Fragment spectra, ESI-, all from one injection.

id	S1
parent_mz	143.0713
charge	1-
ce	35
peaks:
41.0029 = 39 C2HO-
41.9981 = 8
43.0185 = 17 C2H3O-
53.0028 = 17 C3HO- (C4H10O2 lost)
56.8890 = 5
57.0343 = 6 C3H5O- (C4H6O2 lost)
59.0135 = 21 C2H3O2- (C5H8O lost)
61.0178 = 7
69.0343 = 7 C4H5O- (C3H6O2 lost)
71.0136 = 9 C3H3O2- (C4H8O lost)
83.0499 = 5 C5H7O- (C2H4O2 lost)
83.9306 = 7
87.0084 = 8 C3H3O3- (C4H8 lost)
95.0498 = 14 C6H7O- (CH4O2 lost)
97.0654 = 25 C6H9O- (CH2O2 lost)
99.0448 = 5 C5H7O2- (C2H4O lost)
99.0809 = 6 C6H11O- (CO2 lost)
125.0602 = 8 C7H9O2- (H2O lost)
143.0707 = 100 C7H11O3- (precursor)
The ion is C7H11O3-. Eluted at 187 s.

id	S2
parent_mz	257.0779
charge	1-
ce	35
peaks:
49.9113 = 11
59.0135 = 32 C2H3O2-
61.9426 = 13
61.9880 = 29
64.9630 = 13
68.0903 = 12
78.9185 = 18
79.9572 = 12
80.0502 = 18 C5H6N-
83.0499 = 21 C5H7O-
87.0084 = 18 C3H3O3-
96.0451 = 24 C5H6NO-
97.0657 = 16 C6H9O-
124.0398 = 100 C6H6NO2-
125.0350 = 53 C5H5N2O2-
125.0398 = 12
167.0457 = 40 C7H7N2O3- (C3H6O3 lost)
The ion is C10H13N2O6-. Likely class: Pyrimidine nucleosides. Eluted at 199 s.

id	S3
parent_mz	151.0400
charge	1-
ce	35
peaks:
106.0420 = 7
107.0497 = 100 C7H7O- (CO2 lost)
151.0395 = 7 C8H7O3- (precursor)
C8H7O3-; most likely C8H8O3 as [M-H]-. No structure assigned. Eluted at 204 s.
Ranked candidates for C8H8O3 [M-H]-: 4-hydroxyphenylacetic acid, O=C(O)Cc1ccc(O)cc1: 0.19; Mandelic acid, O=C(O)C(O)c1ccccc1: 0.03; not listed: 0.78

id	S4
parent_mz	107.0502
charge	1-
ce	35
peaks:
79.0549 = 1 C6H7- (CO lost)
92.0262 = 1 C6H4O-•
107.0497 = 100 C7H7O- (precursor)
The ion is C7H7O-. Eluted at 205 s.

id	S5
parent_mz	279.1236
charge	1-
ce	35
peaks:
107.0497 = 97 C7H7O-
151.0394 = 100 C8H7O3-
C15H19O5-; most likely C15H20O5 as [M-H]-. No structure assigned. Likely class: Benzene and substituted derivatives. Eluted at 206 s.
Ranked candidates for C15H20O5 [M-H]-: 3-(4-carboxy-4-methylpentoxy)-4-methylbenzoic acid, Cc1ccc(C(=O)O)cc1OCCCC(C)(C)C(=O)O: 0.12; not listed: 0.88

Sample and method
Species: Homo sapiens
Instrument: Thermo Orbitrap Fusion Lumos Tribrid
Sample metadata: treatment: CD19 CAR T cell therapy; method: HILIC negative; material: bone marrow serum; time: day 28 after CAR T infusion; clinical group: leukemia, long-term responder to CD19 CAR T therapy; sample source: Bone marrow serum
Title: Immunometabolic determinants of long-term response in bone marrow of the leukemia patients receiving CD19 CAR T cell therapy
